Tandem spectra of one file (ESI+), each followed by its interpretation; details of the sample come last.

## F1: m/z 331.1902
[107.0856,11] (C8H11+)
[133.1013,11] (C10H13+)
[159.1169,11] (C12H15+)
[171.1171,11] (C13H15+)
[201.1275,11] (C14H17O+)
[267.1379,12] (C18H19O2+ (C2H8O2 lost))
[267.1737,16] (C19H23O+ (CH2O2 + H2O lost))
[271.1695,17] (C18H23O2+ (C2H4O2 lost))
[285.1489,12] (C18H21O3+ (C2H6O lost))
[285.1842,24] (C19H25O2+ (CH2O2 lost))
[295.1677,20]
[313.1436,15]
[313.1797,48] (C20H25O3+ (H2O lost))
[331.1898,100] (precursor)
Interpretation: Composition C20H27O4+; not identified further. Retention time: 7.3 min.

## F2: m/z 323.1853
[85.0650,59] (C5H9O+)
[109.1011,31] (C8H13+)
[121.1012,33] (C9H13+)
[136.0710,29]
[145.1011,33] (C11H13+)
[175.1115,30] (C12H15O+)
[179.1431,100] (C12H19O+)
[205.1217,32] (C13H17O2+)
[245.1548,33]
[259.1696,47] (C17H23O2+ (CH2O2 + H2O lost))
[269.1525,27]
[287.1633,54] (C18H23O3+ (2 H2O lost))
[305.1745,97] (C18H25O4+ (H2O lost))
[323.1850,82] (precursor)
Interpretation: C18H27O5+; most likely C18H26O5 as [M+H]+. No structure assigned. Retention time: 7.6 min.
Chance of each structure for C18H26O5 [M+H]+: 0.18 CC=CCC1C(=O)OC2OC3(C)CCC4C(C)CCC1C24OO3; 0.82 not listed

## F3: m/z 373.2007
[107.0859,5] (C8H11+)
[119.0853,5] (C9H11+)
[149.0961,5] (C10H13O+)
[157.1013,5] (C12H13+)
[209.1327,5] (C16H17+)
[309.1842,15] (C21H25O2+ (CH2O2 + H2O lost))
[311.1639,5] (C20H23O3+ (C2H6O2 lost))
[327.1602,5] (C20H23O4+ (C2H6O lost))
[327.1950,6] (C21H27O3+ (CH2O2 lost))
[337.1801,13] (C22H25O3+ (2 H2O lost))
[355.1529,10]
[355.1898,26] (C22H27O4+ (H2O lost))
[355.2295,5]
[373.2000,100] (precursor)
Interpretation: Composition C22H29O5+; not identified further. Retention time: 7.3 min.

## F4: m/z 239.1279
[83.0493,35] (C5H7O+)
[85.0285,7] (C4H5O2+)
[99.0439,4] (C5H7O2+)
[109.1012,20] (C8H13+)
[111.0805,5] (C7H11O+)
[139.0752,11] (C8H11O2+)
[151.1119,14] (C10H15O+ (C3H4O3 lost))
[153.0910,19] (C9H13O2+ (C4H6O2 lost))
[179.1066,45] (C11H15O2+ (C2H4O2 lost))
[181.0860,18] (C10H13O3+ (C3H6O lost))
[193.1224,13] (C12H17O2+ (CH2O2 lost))
[197.1171,100] (C11H17O3+ (C2H2O lost))
[221.1171,18] (C13H17O3+ (H2O lost))
[239.1276,97] (precursor)
Interpretation: C13H19O4+; most likely C13H18O4 as [M+H]+. No structure assigned. Retention time: 7.6 min.

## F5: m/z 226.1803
[81.0700,20] (C6H9+)
[83.0856,19] (C6H11+)
[93.0699,8] (C7H9+)
[95.0855,20] (C7H11+)
[97.1012,13] (C7H13+)
[107.0855,18] (C8H11+)
[121.1012,15] (C9H13+)
[163.1481,35] (C12H19+ (CH5NO2 lost))
[173.1324,8] (C13H17+ (2 H2O + NH3 lost))
[180.1746,73] (C12H22N+ (CH2O2 lost))
[181.1586,12] (C12H21O+ (CH3NO lost))
[198.1852,10]
[208.1694,10] (C13H22NO+ (H2O lost))
[226.1802,100] (precursor)
Interpretation: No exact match. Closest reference: Brassylic acid, O=C(O)CCCCCCCCCCCC(=O)O ([M+H-H2O]+ 227.1642), shifted by -0.9840 (+HN -O). Ion formula C13H24NO2+. The scaffold is a hypothesis. Retention time: 7.4 min.

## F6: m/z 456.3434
[100.1119,25] (C6H14N+)
[123.0807,12] (C8H11O+)
[170.1538,62] (C10H20NO+)
[182.1543,18] (C11H20NO+)
[198.1488,100] (C11H20NO2+)
[209.1646,19] (C12H21N2O+)
[210.1488,100] (C12H20NO2+)
[228.1593,12] (C12H22NO3+)
[242.1750,17] (C13H24NO3+)
[259.2023,26] (C13H27N2O3+)
[337.2107,22]
[369.2380,20] (C19H33N2O5+ (C5H13N lost))
[424.3181,24] (C23H42N3O4+ (CH4O lost))
[456.3444,59] (precursor)
Interpretation: C24H46N3O5+; most likely C24H45N3O5 as [M+H]+. No structure assigned. Retention time: 7.2 min.

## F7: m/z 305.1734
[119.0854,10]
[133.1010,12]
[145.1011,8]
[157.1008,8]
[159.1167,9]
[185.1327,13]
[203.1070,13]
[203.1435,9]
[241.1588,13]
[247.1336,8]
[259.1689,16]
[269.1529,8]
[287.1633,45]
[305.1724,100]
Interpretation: Unassigned. Retention time: 7.7 min.

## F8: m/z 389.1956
[81.0700,5] (C6H9+)
[107.0853,10] (C8H11+)
[109.0646,12] (C7H9O+)
[109.1012,14] (C8H13+)
[123.0802,10] (C8H11O+)
[159.1164,6] (C12H15+)
[197.1324,7] (C15H17+)
[211.1483,5] (C16H19+)
[325.1786,15] (C21H25O3+ (CH2O2 + H2O lost))
[335.1628,11]
[353.1752,17] (C22H25O4+ (2 H2O lost))
[371.1844,32] (C22H27O5+ (H2O lost))
[371.2240,12]
[389.1954,100] (precursor)
Interpretation: Composition C22H29O6+; not identified further. Retention time: 7.6 min.

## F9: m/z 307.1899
[83.0493,19] (C5H7O+)
[99.0441,19] (C5H7O2+)
[109.0649,23] (C7H9O+)
[127.0752,32] (C7H11O2+)
[145.1010,17] (C11H13+)
[189.1272,17] (C13H17O+)
[205.1219,18] (C13H17O2+)
[231.1377,36] (C15H19O2+ (C3H8O2 lost))
[243.1748,16] (C17H23O+ (CH2O2 + H2O lost))
[247.1691,20] (C16H23O2+ (C2H4O2 lost))
[249.1485,23] (C15H21O3+ (C3H6O lost))
[271.1689,28] (C18H23O2+ (2 H2O lost))
[289.1794,72] (C18H25O3+ (H2O lost))
[307.1901,100] (precursor)
Interpretation: Composition C18H27O4+; not identified further. Retention time: 7.2 min.

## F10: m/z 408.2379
[131.0856,15] (C10H11+)
[211.1481,33] (C16H19+)
[213.1637,9] (C16H21+)
[255.1742,18] (C18H23O+)
[269.1904,8] (C19H25O+)
[273.1845,52] (C18H25O2+)
[274.1913,6]
[287.1995,11] (C19H27O2+)
[311.1992,6]
[329.2109,7] (C21H29O3+ (CH5NO3 lost))
[345.2060,13] (C21H29O4+ (CH5NO2 lost))
[347.2216,100] (C21H31O4+ (CH3NO2 lost))
[373.2027,9]
[391.2172,12]
Interpretation: C22H34NO6+; most likely C22H30O6 as [M+NH4]+. No structure assigned. Retention time: 7.4 min.

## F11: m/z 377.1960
[107.0855,24] (C8H11+)
[119.0857,21] (C9H11+)
[121.1011,11] (C9H13+)
[133.1009,17] (C10H13+)
[159.1167,25] (C12H15+)
[217.1231,11] (C14H17O2+)
[243.1370,11] (C16H19O2+)
[295.1703,11]
[313.1798,27] (C20H25O3+ (CH2O2 + H2O lost))
[331.1896,18] (C20H27O4+ (CH2O2 lost))
[341.1736,20] (C21H25O4+ (2 H2O lost))
[341.2093,14]
[359.1847,43] (C21H27O5+ (H2O lost))
[377.1940,100] (precursor)
Interpretation: C21H29O6+; most likely C21H28O6 as [M+H]+. No structure assigned. Retention time: 7.6 min.

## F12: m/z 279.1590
[107.0855,15] (C8H11+)
[109.0648,21] (C7H9O+)
[121.1012,16] (C9H13+)
[149.0234,19] (C8H5O3+)
[173.1322,27] (C13H17+)
[177.0912,16] (C11H13O2+)
[187.1477,25] (C14H19+ (C2H4O4 lost))
[215.1431,33] (C15H19O+ (CH2O2 + H2O lost))
[219.1376,20] (C14H19O2+ (C2H4O2 lost))
[233.1535,51] (C15H21O2+ (CH2O2 lost))
[243.1370,18] (C16H19O2+ (2 H2O lost))
[261.1480,46] (C16H21O3+ (H2O lost))
[262.1542,17]
[279.1578,100] (precursor)
Interpretation: C16H23O4+; most likely C16H22O4 as [M+H]+. No structure assigned. Retention time: 7.3 min.

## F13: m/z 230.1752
[85.0649,4] (C5H9O+)
[88.1121,16] (C5H14N+)
[111.0440,5] (C6H7O2+)
[115.0754,3]
[170.1540,76] (C10H20NO+ (C2H4O2 lost))
[198.1488,100] (C11H20NO2+ (CH4O lost))
[230.1731,6] (precursor)
Interpretation: C12H24NO3+; most likely C12H23NO3 as [M+H]+. No structure assigned. Likely class: Fatty Acyls. Retention time: 7.1 min.

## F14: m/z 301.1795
[93.0700,38] (C7H9+)
[95.0854,36] (C7H11+)
[119.0857,35] (C9H11+)
[121.0648,30] (C8H9O+)
[133.1012,100] (C10H13+)
[157.1012,30] (C12H13+)
[161.0961,46] (C11H13O+)
[171.1163,47] (C13H15+)
[199.1109,33] (C14H15O+)
[217.1224,53] (C14H17O2+ (C5H8O lost))
[227.1070,36] (C15H15O2+ (C4H10O lost))
[255.1741,30] (C18H23O+ (CH2O2 lost))
[283.1693,43] (C19H23O2+ (H2O lost))
[301.1794,90] (precursor)
Interpretation: Composition C19H25O3+; not identified further. Retention time: 7.3 min.

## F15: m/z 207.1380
[107.0856,32] (C8H11+)
[109.0649,15] (C7H9O+ (C6H10O lost))
[109.1011,48] (C8H13+ (C5H6O2 lost))
[119.0855,24] (C9H11+ (C4H8O2 lost))
[121.1011,22] (C9H13+ (C4H6O2 lost))
[123.0803,23] (C8H11O+ (C5H8O lost))
[147.1167,51] (C11H15+ (C2H4O2 lost))
[149.0962,25] (C10H13O+ (C3H6O lost))
[151.0753,68] (C9H11O2+ (C4H8 lost))
[161.1325,30] (C12H17+ (CH2O2 lost))
[165.1273,76] (C11H17O+ (C2H2O lost))
[179.1428,25] (C12H19O+ (CO lost))
[189.1274,58] (C13H17O+ (H2O lost))
[207.1382,100] (precursor)
Interpretation: Composition C13H19O2+; not identified further. Retention time: 7.2 min.

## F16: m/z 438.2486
[85.0649,6] (C5H9O+)
[114.0549,18] (C5H8NO2+)
[145.1012,5] (C11H13+)
[149.0961,5] (C10H13O+)
[206.1173,10] (C12H16NO2+)
[357.1686,9] (C21H25O5+ (C2H11NO2 lost))
[357.2065,5] (C22H29O4+ (CH7NO3 lost))
[375.1776,5]
[375.2191,5]
[385.2011,15] (C23H29O5+ (2 H2O + NH3 lost))
[403.1680,5]
[403.2167,21]
[420.2380,73] (C23H34NO6+ (H2O lost))
[438.2506,100] (precursor)
Interpretation: Ion formula probably C23H36NO7+. Retention time: 7.6 min.

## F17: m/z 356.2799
[81.0700,9] (C6H9+)
[84.0809,6] (C5H10N+)
[95.0851,2] (C7H11+)
[121.1013,3] (C9H13+)
[123.1167,20] (C9H15+)
[140.1433,13] (C9H18N+)
[217.1436,3] (C11H21O4+)
[275.1643,3]
[293.1743,3]
[303.1579,3]
[303.1948,1]
[321.1696,6]
[339.1797,3]
[356.2802,100] (precursor)
Interpretation: C20H38NO4+; most likely C20H37NO4 as [M+H]+. No structure assigned. Likely class: Fatty Acyls. Retention time: 7.6 min.

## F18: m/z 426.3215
[81.0700,5] (C6H9+)
[88.0394,8] (C3H6NO2+)
[95.0855,8] (C7H11+)
[107.0854,8] (C8H11+)
[109.1011,7] (C8H13+)
[119.0852,4] (C9H11+)
[121.1012,5] (C9H13+)
[137.0961,13] (C9H13O+)
[170.1175,7] (C9H16NO2+)
[330.2782,5] (C22H36NO+ (C2H8O4 lost))
[348.2899,9] (C22H38NO2+ (C2H6O3 lost))
[366.3000,10] (C22H40NO3+ (C2H4O2 lost))
[408.3105,9] (C24H42NO4+ (H2O lost))
[426.3210,100] (precursor)
Interpretation: Composition C24H44NO5+; not identified further. Retention time: 7.8 min.

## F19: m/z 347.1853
[119.0854,12] (C9H11+)
[145.1010,11] (C11H13+)
[171.1166,12] (C13H15+)
[184.1591,13]
[197.1320,13] (C15H17+)
[199.1119,11] (C14H15O+)
[214.1704,16]
[257.1531,12] (C17H21O2+ (C3H6O3 lost))
[283.1684,28] (C19H23O2+ (CH2O2 + H2O lost))
[287.1638,14] (C18H23O3+ (C2H4O2 lost))
[301.1793,21] (C19H25O3+ (CH2O2 lost))
[311.1636,20] (C20H23O3+ (2 H2O lost))
[329.1746,53] (C20H25O4+ (H2O lost))
[347.1843,100] (precursor)
Interpretation: Composition C20H27O5+; not identified further. Retention time: 7.2 min.

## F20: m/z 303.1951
[107.0855,29] (C8H11+)
[143.0858,34] (C11H11+)
[145.1012,30] (C11H13+)
[157.1014,30] (C12H13+)
[171.1171,30] (C13H15+)
[173.1327,29] (C13H17+)
[183.1170,33] (C14H15+)
[201.1272,72] (C14H17O+)
[243.1380,49] (C16H19O2+ (C3H8O lost))
[257.1534,43] (C17H21O2+ (C2H6O lost))
[257.1895,32] (C18H25O+ (CH2O2 lost))
[285.1483,51]
[285.1848,81] (C19H25O2+ (H2O lost))
[303.1950,100] (precursor)
Interpretation: Composition C19H27O3+; not identified further. Retention time: 7.4 min.

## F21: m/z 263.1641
[81.0701,10] (C6H9+)
[133.1010,12] (C10H13+)
[145.1014,10] (C11H13+)
[147.0805,10] (C10H11O+)
[159.1171,13] (C12H15+)
[161.0958,13] (C11H13O+)
[189.0906,9] (C12H13O2+ (C4H10O lost))
[193.1587,21]
[203.1425,10] (C14H19O+ (C2H4O2 lost))
[205.1228,13] (C13H17O2+ (C3H6O lost))
[217.1590,16] (C15H21O+ (CH2O2 lost))
[245.1173,11]
[245.1531,32] (C16H21O2+ (H2O lost))
[263.1633,100] (precursor)
Interpretation: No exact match. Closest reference: parthenolide, C=C1C(=O)OC2C1CCC(C)=CCCC1(C)OC21 ([M+H]+ 249.1485), shifted by +14.0157 (+CH2). Ion C16H23O3+, neutral C16H22O3. Treat the relationship as a lead only. Retention time: 7.6 min.

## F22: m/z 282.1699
[119.0857,4]
[159.1165,3]
[173.1326,15] (C13H17+)
[201.1274,8] (C14H17O+ (CH7NO3 lost))
[203.1431,16] (C14H19O+ (CH5NO3 lost))
[219.1378,30] (C14H19O2+ (CH5NO2 lost))
[229.1224,14] (C15H17O2+ (2 H2O + NH3 lost))
[246.0489,6]
[247.1326,69] (C15H19O3+ (H2O + NH3 lost))
[265.1432,100] (C15H21O4+ (NH3 lost))
[282.1705,9] (precursor)
Interpretation: C15H24NO4+; most likely C15H20O4 as [M+NH4]+. No structure assigned. Likely class: Prenol lipids. Retention time: 7.8 min.

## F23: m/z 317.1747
[93.0698,26] (C7H9+)
[109.1012,100] (C8H13+)
[143.0853,32] (C11H11+)
[145.1013,36] (C11H13+)
[161.0962,22] (C11H13O+)
[171.1170,27] (C13H15+)
[211.1479,23] (C16H19+)
[243.1484,25]
[253.1586,31] (C18H21O+ (CH2O2 + H2O lost))
[257.1536,23] (C17H21O2+ (C2H4O2 lost))
[271.1689,42] (C18H23O2+ (CH2O2 lost))
[281.1528,24] (C19H21O2+ (2 H2O lost))
[299.1642,63] (C19H23O3+ (H2O lost))
[317.1759,92] (precursor)
Interpretation: Composition C19H25O4+; not identified further. Retention time: 7.1 min.

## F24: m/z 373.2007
[105.0702,9] (C8H9+)
[109.0648,48] (C7H9O+)
[123.0807,9] (C8H11O+)
[133.1015,12] (C10H13+)
[145.1009,10] (C11H13+)
[157.1012,12] (C12H13+)
[267.1741,11] (C19H23O+)
[281.1873,8]
[309.1848,18] (C21H25O2+ (CH2O2 + H2O lost))
[327.1963,26] (C21H27O3+ (CH2O2 lost))
[337.1781,8]
[355.1513,8]
[355.1896,18] (C22H27O4+ (H2O lost))
[373.1999,100] (precursor)
Interpretation: Composition C22H29O5+; not identified further. Retention time: 7.7 min.

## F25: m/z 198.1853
[83.0857,5] (C6H11+)
[88.1121,6] (C5H14N+)
[91.0543,100] (C7H7+)
[170.1540,90] (C10H20NO+ (C2H4 lost))
[198.1850,9] (precursor)
Interpretation: Composition C12H24NO+; not identified further. Retention time: 7.4 min.

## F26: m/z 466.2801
[84.0445,11] (C4H6NO+)
[102.0549,16] (C4H8NO2+)
[124.0757,8] (C7H10NO+)
[142.0862,9] (C7H12NO2+)
[222.1497,5] (C13H20NO2+)
[234.1488,11] (C14H20NO2+)
[448.2692,100] (C25H38NO6+ (H2O lost))
[466.2799,71] (precursor)
Interpretation: Composition C25H40NO7+; not identified further. Retention time: 7.8 min.

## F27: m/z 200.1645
[88.1121,78] (C5H14N+)
[98.0600,5] (C5H8NO+)
[112.0758,8] (C6H10NO+ (C5H12O lost))
[126.1277,14] (C8H16N+ (C3H6O2 lost))
[128.9507,3]
[168.1382,12] (C10H18NO+ (CH4O lost))
[200.1645,100] (precursor)
Interpretation: Composition C11H22NO2+; not identified further. Retention time: 7.3 min.

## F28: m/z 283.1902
[93.0700,4]
[107.0855,6] (C8H11+)
[111.0441,4]
[121.1011,4] (C9H13+)
[135.0805,4]
[145.1011,9] (C11H13+)
[149.0961,5] (C10H13O+)
[159.1167,8]
[191.1063,6]
[201.1637,6] (C15H21+ (CH6O4 lost))
[205.1587,29] (C14H21O+ (C2H6O3 lost))
[219.1745,39] (C15H23O+ (CH2O2 + H2O lost))
[247.1691,43] (C16H23O2+ (2 H2O lost))
[265.1797,100] (C16H25O3+ (H2O lost))
Interpretation: C16H27O4+; most likely C16H26O4 as [M+H]+. No structure assigned. Retention time: 7.7 min.

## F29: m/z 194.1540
[84.0809,9] (C5H10N+)
[95.0857,1]
[96.0808,2] (C6H10N+ (C6H10O lost))
[98.0601,8] (C5H8NO+ (C7H12 lost))
[110.0599,4] (C6H8NO+ (C6H12 lost))
[112.0757,45] (C6H10NO+ (C6H10 lost))
[124.0757,5] (C7H10NO+ (C5H10 lost))
[135.0440,6]
[152.1068,2]
[194.1539,100] (precursor)
Interpretation: Composition C12H20NO+; not identified further. Retention time: 7.5 min.

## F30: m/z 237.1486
[85.0649,14] (C5H9O+)
[99.0441,15] (C5H7O2+)
[107.0855,15] (C8H11+)
[119.0856,16] (C9H11+)
[121.1011,38] (C9H13+)
[131.0856,13] (C10H11+)
[133.1012,38] (C10H13+)
[149.1324,21] (C11H17+ (C3H4O3 lost))
[173.1325,94] (C13H17+ (CH2O2 + H2O lost))
[177.1275,55] (C12H17O+ (C2H4O2 lost))
[191.1429,34] (C13H19O+ (CH2O2 lost))
[201.1275,16] (C14H17O+ (2 H2O lost))
[219.1381,68] (C14H19O2+ (H2O lost))
[237.1482,100] (precursor)
Interpretation: C14H21O3+; most likely C14H20O3 as [M+H]+. No structure assigned. Retention time: 7.3 min.

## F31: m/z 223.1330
[93.0699,21] (C7H9+)
[107.0855,41] (C8H11+)
[109.1012,4]
[119.0854,3]
[121.1010,3]
[135.1167,100] (C10H15+ (C3H4O3 lost))
[137.0960,9] (C9H13O+ (C4H6O2 lost))
[163.1116,7] (C11H15O+ (C2H4O2 lost))
[165.0910,19] (C10H13O2+ (C3H6O lost))
[177.1273,10] (C12H17O+ (CH2O2 lost))
[181.1222,11] (C11H17O2+ (C2H2O lost))
[223.1328,38] (precursor)
Interpretation: C13H19O3+; most likely C13H18O3 as [M+H]+. No structure assigned. Retention time: 7.3 min.

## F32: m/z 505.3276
[98.0964,5] (C6H12N+)
[119.0858,3]
[177.0910,5] (C11H13O2+)
[389.2808,6] (C23H37N2O3+)
[425.3167,6] (C27H41N2O2+ (CH4O4 lost))
[469.3066,33] (C28H41N2O4+ (2 H2O lost))
[487.3167,100] (C28H43N2O5+ (H2O lost))
[505.3282,82] (precursor)
Interpretation: Composition C28H45N2O6+; not identified further. Retention time: 7.3 min.

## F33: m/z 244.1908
[81.0700,8] (C6H9+)
[83.0856,7] (C6H11+)
[93.0699,3]
[95.0855,6] (C7H11+)
[97.1012,4] (C7H13+)
[107.0855,5] (C8H11+)
[121.1012,5] (C9H13+)
[163.1481,14] (C12H19+ (CH7NO3 lost))
[173.1325,4] (C13H17+ (H9NO3 lost))
[180.1746,27] (C12H22N+ (CH2O2 + H2O lost))
[181.1586,5] (C12H21O+ (CH5NO2 lost))
[198.1853,5] (C12H24NO+ (CH2O2 lost))
[208.1695,8] (C13H22NO+ (2 H2O lost))
[226.1803,100] (C13H24NO2+ (H2O lost))
Interpretation: C13H26NO3+; most likely C13H25NO3 as [M+H]+. No structure assigned. Likely class: Fatty Acyls. Retention time: 7.4 min.
Chance of each structure for C13H25NO3 [M+H]+: 0.21 13-amino-13-oxotridecanoic acid, NC(=O)CCCCCCCCCCCC(=O)O (in silico); 0.79 not listed

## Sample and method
Source given for the study: environmental samples
Instrument: Q Exactive
Material: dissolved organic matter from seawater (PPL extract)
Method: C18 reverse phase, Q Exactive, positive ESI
Extract: solid phase extraction (PPL), methanol
Project: Lab ETNP 2017 and 2018
Keywords: DOM, marine metabolomes
